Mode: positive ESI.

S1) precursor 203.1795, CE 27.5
peak_list = [(67.0551, 2810, "C5H7+"), (69.0707, 1910, "C5H9+"), (81.0706, 3640, "C6H9+"), (91.0548, 3320, "C7H7+"), (93.0704, 2681, "C7H9+"), (95.0861, 5410, "C7H11+"), (105.0703, 9912, "C8H9+ (C7H14 lost)"), (107.0859, 3831, "C8H11+ (C7H12 lost)"), (109.1016, 4800, "C8H13+ (C7H10 lost)"), (119.0858, 7910, "C9H11+ (C6H12 lost)"), (133.1013, 8501, "C10H13+ (C5H10 lost)"), (147.1169, 7642, "C11H15+ (C4H8 lost)"), (161.1327, 3860, "C12H17+ (C3H6 lost)"), (203.1796, 10000, "precursor")]
Which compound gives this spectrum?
The ion is C15H23+. Confidence 1.00.

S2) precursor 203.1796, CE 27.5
peak_list = [(67.0551, 1970, "C5H7+"), (81.0706, 2881, "C6H9+"), (91.0548, 2260, "C7H7+"), (93.0704, 1980, "C7H9+"), (95.0861, 4370, "C7H11+"), (105.0704, 6572, "C8H9+ (C7H14 lost)"), (107.0860, 3081, "C8H11+ (C7H12 lost)"), (109.1016, 4180, "C8H13+ (C7H10 lost)"), (119.0859, 5288, "C9H11+ (C6H12 lost)"), (133.1013, 6021, "C10H13+ (C5H10 lost)"), (147.1170, 5308, "C11H15+ (C4H8 lost)"), (161.1329, 2220, "C12H17+ (C3H6 lost)"), (175.0757, 2859), (203.1797, 10000, "precursor")]
What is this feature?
The ion is C15H23+. Confidence 1.00.

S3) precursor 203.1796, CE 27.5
peak_list = [(67.0552, 1930, "C5H7+"), (69.0707, 1930, "C5H9+"), (81.0706, 2200, "C6H9+"), (91.0549, 2290, "C7H7+"), (93.0705, 2080, "C7H9+"), (95.0862, 4109, "C7H11+"), (105.0704, 7100, "C8H9+ (C7H14 lost)"), (107.0860, 2891, "C8H11+ (C7H12 lost)"), (109.1016, 3411, "C8H13+ (C7H10 lost)"), (119.0859, 6621, "C9H11+ (C6H12 lost)"), (133.1014, 7031, "C10H13+ (C5H10 lost)"), (147.1170, 5151, "C11H15+ (C4H8 lost)"), (161.1326, 3020, "C12H17+ (C3H6 lost)"), (203.1797, 10000, "precursor")]
Which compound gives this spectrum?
The ion is C15H23+. Confidence 1.00.

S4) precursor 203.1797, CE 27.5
peak_list = [(67.0551, 2260, "C5H7+"), (81.0706, 2710, "C6H9+"), (95.0861, 5229, "C7H11+"), (105.0704, 6299, "C8H9+ (C7H14 lost)"), (107.0860, 3120, "C8H11+ (C7H12 lost)"), (109.1017, 4021, "C8H13+ (C7H10 lost)"), (119.0859, 5972, "C9H11+ (C6H12 lost)"), (121.1016, 2170, "C9H13+ (C6H10 lost)"), (133.1014, 6812, "C10H13+ (C5H10 lost)"), (147.1171, 5972, "C11H15+ (C4H8 lost)"), (160.0521, 2430), (161.1329, 2170, "C12H17+ (C3H6 lost)"), (175.0756, 3440), (203.1798, 10000, "precursor")]
What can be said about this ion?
The ion is C15H23+. Confidence 1.00.

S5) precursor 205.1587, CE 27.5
peak_list = [(69.0707, 3120, "C5H9+"), (93.0705, 3511, "C7H9+"), (95.0860, 4080, "C7H11+"), (105.0704, 3721, "C8H9+"), (107.0860, 8208, "C8H11+ (C6H10O lost)"), (119.0859, 6880, "C9H11+ (C5H10O lost)"), (121.1015, 8169, "C9H13+ (C5H8O lost)"), (133.1014, 4470, "C10H13+ (C4H8O lost)"), (145.1013, 8901, "C11H13+ (C3H8O lost)"), (163.1119, 6938, "C11H15O+ (C3H6 lost)"), (175.1482, 7749, "C13H19+ (CH2O lost)"), (177.1638, 3059, "C13H21+ (CO lost)"), (187.1483, 5889, "C14H19+ (H2O lost)"), (205.1589, 10000, "precursor")]
Which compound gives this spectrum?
Level 3: related to the [M+H-2H2O]+ ion of 5-hydroxyculmorin, CC1(C)C(O)CCC2(C)C3C(O)CC2(C)C(O)C31, with -CH2 (-14.0157 Da). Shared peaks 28, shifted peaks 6. Ion formula C14H21O+. The link is tentative.

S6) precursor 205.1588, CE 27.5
peak_list = [(93.0705, 2440, "C7H9+"), (95.0861, 3679, "C7H11+"), (105.0703, 4431, "C8H9+"), (107.0860, 5732, "C8H11+ (C6H10O lost)"), (119.0859, 5562, "C9H11+ (C5H10O lost)"), (121.1015, 5078, "C9H13+ (C5H8O lost)"), (123.0807, 2321, "C8H11O+ (C6H10 lost)"), (133.1014, 3540, "C10H13+ (C4H8O lost)"), (145.1013, 7388, "C11H13+ (C3H8O lost)"), (147.1170, 2520, "C11H15+ (C3H6O lost)"), (161.1327, 4021, "C12H17+ (C2H4O lost)"), (163.1483, 2600, "C12H19+ (C2H2O lost)"), (187.1483, 5972, "C14H19+ (H2O lost)"), (205.1589, 10000, "precursor")]
Best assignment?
Level 3: related to the [M+H-2H2O]+ ion of 5-hydroxyculmorin, CC1(C)C(O)CCC2(C)C3C(O)CC2(C)C(O)C31, with -CH2 (-14.0157 Da). 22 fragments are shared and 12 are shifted. That gives C14H21O+. The link is tentative.

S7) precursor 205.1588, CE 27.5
peak_list = [(69.0707, 3000, "C5H9+"), (93.0706, 3140, "C7H9+"), (95.0861, 4160, "C7H11+"), (105.0704, 2971, "C8H9+"), (107.0860, 8169, "C8H11+ (C6H10O lost)"), (119.0859, 5820, "C9H11+ (C5H10O lost)"), (121.1015, 7261, "C9H13+ (C5H8O lost)"), (133.1013, 4861, "C10H13+ (C4H8O lost)"), (145.1013, 7832, "C11H13+ (C3H8O lost)"), (163.1119, 7231, "C11H15O+ (C3H6 lost)"), (175.1484, 8232, "C13H19+ (CH2O lost)"), (177.1640, 3789, "C13H21+ (CO lost)"), (187.1481, 5850, "C14H19+ (H2O lost)"), (205.1589, 10000, "precursor")]
Best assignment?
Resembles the [M+H-2H2O]+ spectrum of 5-hydroxyculmorin (CC1(C)C(O)CCC2(C)C3C(O)CC2(C)C(O)C31, m/z 219.1743); the precursor differs by -CH2. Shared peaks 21, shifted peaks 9. Ion formula C14H21O+. Treat the relationship as a lead only.

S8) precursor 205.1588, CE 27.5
peak_list = [(69.0707, 2190, "C5H9+"), (93.0705, 3320, "C7H9+"), (95.0861, 2830, "C7H11+"), (105.0703, 2430, "C8H9+"), (107.0860, 7041, "C8H11+ (C6H10O lost)"), (119.0858, 4751, "C9H11+ (C5H10O lost)"), (121.1015, 7158, "C9H13+ (C5H8O lost)"), (133.1015, 2839, "C10H13+ (C4H8O lost)"), (145.1013, 4761, "C11H13+ (C3H8O lost)"), (163.1119, 10000, "C11H15O+ (C3H6 lost)"), (175.1484, 4380, "C13H19+ (CH2O lost)"), (177.1638, 2100, "C13H21+ (CO lost)"), (187.1483, 3750, "C14H19+ (H2O lost)"), (205.1589, 7510, "precursor")]
Best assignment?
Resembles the [M+H-2H2O]+ spectrum of 5-hydroxyculmorin (CC1(C)C(O)CCC2(C)C3C(O)CC2(C)C(O)C31, m/z 219.1743); the precursor differs by -CH2. (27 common, 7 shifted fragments) That gives C14H21O+. The scaffold is a hypothesis.

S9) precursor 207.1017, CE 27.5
peak_list = [(91.0549, 2000, "C7H7+"), (105.0704, 980, "C8H9+"), (119.0495, 1541, "C8H7O+ (C4H8O2 lost)"), (133.0650, 920, "C9H9O+ (C3H6O2 lost)"), (147.0442, 1040, "C9H7O2+ (C3H8O lost)"), (149.0961, 780, "C10H13O+ (C2H2O2 lost)"), (151.0755, 960, "C9H11O2+ (C3H4O lost)"), (161.0599, 10000, "C10H9O2+ (C2H6O lost)"), (161.0961, 1870, "C11H13O+ (CH2O2 lost)"), (175.0393, 900), (175.0753, 860, "C11H11O2+ (CH4O lost)"), (176.0834, 4319, "C11H12O2+•"), (189.0912, 2080, "C12H13O2+ (H2O lost)"), (207.1018, 2900, "precursor")]
What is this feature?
The ion is C12H15O3+. Confidence 1.00.

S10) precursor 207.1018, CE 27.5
peak_list = [(91.0549, 1790, "C7H7+"), (105.0704, 2061, "C8H9+"), (119.0495, 750, "C8H7O+ (C4H8O2 lost)"), (119.0859, 2200, "C9H11+ (C3H4O3 lost)"), (121.1015, 640, "C9H13+ (C3H2O3 lost)"), (129.0703, 690, "C10H9+ (C2H6O3 lost)"), (133.1014, 1070, "C10H13+ (C2H2O3 lost)"), (146.0728, 700), (147.1170, 1780), (161.0600, 10000, "C10H9O2+ (C2H6O lost)"), (161.0963, 2419, "C11H13O+ (CH2O2 lost)"), (161.1326, 2600), (189.0913, 2480, "C12H13O2+ (H2O lost)"), (189.1275, 1920)]
Annotation?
The ion is C12H15O3+. Confidence 1.00.

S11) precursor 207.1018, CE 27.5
peak_list = [(91.0548, 1350, "C7H7+"), (105.0704, 790, "C8H9+"), (119.0495, 710, "C8H7O+ (C4H8O2 lost)"), (119.0860, 420, "C9H11+ (C3H4O3 lost)"), (129.0701, 590, "C10H9+ (C2H6O3 lost)"), (131.0494, 690, "C9H7O+ (C3H8O2 lost)"), (146.0728, 650), (147.0442, 410, "C9H7O2+ (C3H8O lost)"), (148.0520, 600), (149.0962, 410, "C10H13O+ (C2H2O2 lost)"), (161.0599, 10000, "C10H9O2+ (C2H6O lost)"), (161.0961, 2230, "C11H13O+ (CH2O2 lost)"), (163.0756, 490, "C10H11O2+ (C2H4O lost)"), (189.0912, 2290, "C12H13O2+ (H2O lost)")]
What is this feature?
C12H15O3+; most likely C12H14O3 as [M+H]+. No structure assigned. Confidence 0.95.
Chance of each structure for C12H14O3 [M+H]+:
- COc1cc(CCCO)cc2ccoc12: 43%
- other: 57%

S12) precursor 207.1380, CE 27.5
peak_list = [(53.0395, 3201, "C4H5+"), (55.0551, 1810, "C4H7+"), (81.0342, 10000, "C5H5O+"), (83.0862, 2350, "C6H11+"), (91.0548, 2729, "C7H7+"), (93.0707, 1320, "C7H9+"), (105.0703, 1949, "C8H9+"), (107.0860, 1880, "C8H11+"), (119.0495, 1429, "C8H7O+ (C5H12O lost)"), (119.0858, 2200, "C9H11+ (C4H8O2 lost)"), (121.1014, 1350, "C9H13+ (C4H6O2 lost)"), (147.0806, 1689, "C10H11O+ (C3H8O lost)"), (165.1276, 6982, "C11H17O+ (C2H2O lost)"), (207.1378, 2939, "precursor")]
Best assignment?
The ion is C13H19O2+. Confidence 0.97.

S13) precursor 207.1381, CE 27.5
peak_list = [(85.0291, 4661, "C4H5O2+"), (91.0548, 10000, "C7H7+"), (105.0704, 6182, "C8H9+"), (119.0495, 8330, "C8H7O+ (C5H12O lost)"), (119.0859, 6118, "C9H11+ (C4H8O2 lost)"), (123.1171, 3491, "C9H15+ (C4H4O2 lost)"), (147.0441, 6328), (147.1170, 5381, "C11H15+ (C2H4O2 lost)"), (149.0963, 3560, "C10H13O+ (C3H6O lost)"), (161.0600, 3391), (161.1326, 3701, "C12H17+ (CH2O2 lost)"), (175.0392, 6392), (189.1276, 4460, "C13H17O+ (H2O lost)"), (207.1380, 9419, "precursor")]
What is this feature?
The ion is C13H19O2+. Confidence 0.98.
Chance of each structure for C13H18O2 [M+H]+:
- 3,5,5-trimethyl-4-[(E)-3-oxobut-1-enyl]cyclohex-2-en-1-one, CC(=O)C=CC1C(C)=CC(=O)CC1(C)C: 8%
- 4-Oxo-b-ionone, CC(=O)C=CC1=C(C)C(=O)CCC1(C)C: 3%
- other: 89%

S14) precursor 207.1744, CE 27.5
peak_list = [(81.0706, 2419, "C6H9+"), (91.0548, 2020, "C7H7+"), (93.0705, 2469, "C7H9+"), (95.0861, 4609, "C7H11+"), (105.0704, 4250, "C8H9+"), (107.0860, 5542, "C8H11+"), (109.1017, 2520, "C8H13+ (C6H10O lost)"), (119.0859, 7119, "C9H11+ (C5H12O lost)"), (121.1015, 1840, "C9H13+ (C5H10O lost)"), (133.1014, 7031, "C10H13+ (C4H10O lost)"), (135.1170, 5381, "C10H15+ (C4H8O lost)"), (147.1170, 4990, "C11H15+ (C3H8O lost)"), (189.1640, 10000, "C14H21+ (H2O lost)"), (207.1746, 5308, "precursor")]
Identity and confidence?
The ion is C14H23O+. Confidence 1.00.

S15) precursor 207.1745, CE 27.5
peak_list = [(79.0549, 2140, "C6H7+"), (81.0705, 3169, "C6H9+"), (91.0548, 3640, "C7H7+"), (93.0705, 4810, "C7H9+"), (95.0861, 4690, "C7H11+"), (105.0703, 4080, "C8H9+"), (107.0860, 6782, "C8H11+"), (109.1016, 2290, "C8H13+ (C6H10O lost)"), (119.0859, 5371, "C9H11+ (C5H12O lost)"), (133.1013, 5679, "C10H13+ (C4H10O lost)"), (135.1170, 7520, "C10H15+ (C4H8O lost)"), (147.1170, 4690, "C11H15+ (C3H8O lost)"), (189.1639, 10000, "C14H21+ (H2O lost)"), (207.1747, 6240, "precursor")]
Best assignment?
The ion is C14H23O+. Confidence 1.00.

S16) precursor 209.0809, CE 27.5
peak_list = [(91.0549, 5112, "C7H7+"), (93.0341, 3201, "C6H5O+"), (93.0705, 1801, "C7H9+"), (95.0497, 1810, "C6H7O+"), (103.0547, 2030, "C8H7+"), (106.0418, 9888, "C7H6O+•"), (121.0651, 8989, "C8H9O+ (C3H4O3 lost)"), (125.0600, 2639, "C7H9O2+ (C4H4O2 lost)"), (134.0364, 1520, "C8H6O2+•"), (149.0599, 10000, "C9H9O2+ (C2H4O2 lost)"), (153.0910, 1740, "C9H13O2+ (C2O2 lost)"), (177.0548, 3259, "C10H9O3+ (CH4O lost)"), (181.0863, 1760, "C10H13O3+ (CO lost)"), (209.0809, 2150, "precursor")]
What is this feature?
The ion is C11H13O4+. Confidence 1.00.

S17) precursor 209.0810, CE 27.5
peak_list = [(55.0187, 1580, "C3H3O+"), (91.0549, 4500, "C7H7+"), (93.0341, 3181, "C6H5O+"), (93.0704, 1570, "C7H9+"), (95.0499, 1400, "C6H7O+"), (103.0548, 2020, "C8H7+"), (106.0418, 8071, "C7H6O+•"), (121.0651, 7349, "C8H9O+ (C3H4O3 lost)"), (125.0601, 2340, "C7H9O2+ (C4H4O2 lost)"), (149.0599, 10000, "C9H9O2+ (C2H4O2 lost)"), (153.0911, 1490, "C9H13O2+ (C2O2 lost)"), (177.0548, 4419, "C10H9O3+ (CH4O lost)"), (181.0861, 1960, "C10H13O3+ (CO lost)"), (209.0809, 1851, "precursor")]
Annotation?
The ion is C11H13O4+. Confidence 1.00.

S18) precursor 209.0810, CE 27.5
peak_list = [(91.0549, 5649, "C7H7+"), (93.0341, 2610, "C6H5O+"), (93.0705, 3821, "C7H9+"), (95.0498, 2300, "C6H7O+"), (103.0547, 2600, "C8H7+"), (106.0418, 7300, "C7H6O+•"), (107.0860, 2020, "C8H11+"), (121.0652, 8130, "C8H9O+ (C3H4O3 lost)"), (125.0601, 2070, "C7H9O2+ (C4H4O2 lost)"), (149.0600, 10000, "C9H9O2+ (C2H4O2 lost)"), (153.0911, 2100, "C9H13O2+ (C2O2 lost)"), (177.0550, 4651, "C10H9O3+ (CH4O lost)"), (191.1431, 2080), (209.0811, 2549, "precursor")]
Annotation?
The ion is C11H13O4+. Confidence 1.00.

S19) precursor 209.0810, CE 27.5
peak_list = [(65.0395, 1530, "C5H5+"), (91.0549, 4729, "C7H7+"), (93.0342, 2949, "C6H5O+"), (93.0704, 1840, "C7H9+"), (103.0548, 2271, "C8H7+"), (106.0418, 8052, "C7H6O+•"), (121.0651, 7798, "C8H9O+ (C3H4O3 lost)"), (125.0601, 2321, "C7H9O2+ (C4H4O2 lost)"), (134.0365, 1460, "C8H6O2+•"), (149.0599, 10000, "C9H9O2+ (C2H4O2 lost)"), (153.0911, 1851, "C9H13O2+ (C2O2 lost)"), (177.0549, 4370, "C10H9O3+ (CH4O lost)"), (181.0864, 1890, "C10H13O3+ (CO lost)"), (209.0809, 2100, "precursor")]
What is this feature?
The ion is C11H13O4+. Confidence 1.00.

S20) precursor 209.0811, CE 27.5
peak_list = [(55.0188, 1700, "C3H3O+"), (91.0549, 4380, "C7H7+"), (93.0341, 3320, "C6H5O+"), (93.0705, 1930, "C7H9+"), (95.0498, 1490, "C6H7O+"), (103.0548, 2520, "C8H7+"), (106.0419, 8750, "C7H6O+•"), (121.0652, 8110, "C8H9O+ (C3H4O3 lost)"), (125.0602, 2360, "C7H9O2+ (C4H4O2 lost)"), (149.0600, 10000, "C9H9O2+ (C2H4O2 lost)"), (153.0912, 2220, "C9H13O2+ (C2O2 lost)"), (177.0550, 4460, "C10H9O3+ (CH4O lost)"), (181.0863, 2260, "C10H13O3+ (CO lost)"), (209.0815, 2200, "precursor")]
Best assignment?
The ion is C11H13O4+. Confidence 1.00.

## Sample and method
Study organism: Rosa multiflora
Mass spectrometer: Q Exactive
Dataset: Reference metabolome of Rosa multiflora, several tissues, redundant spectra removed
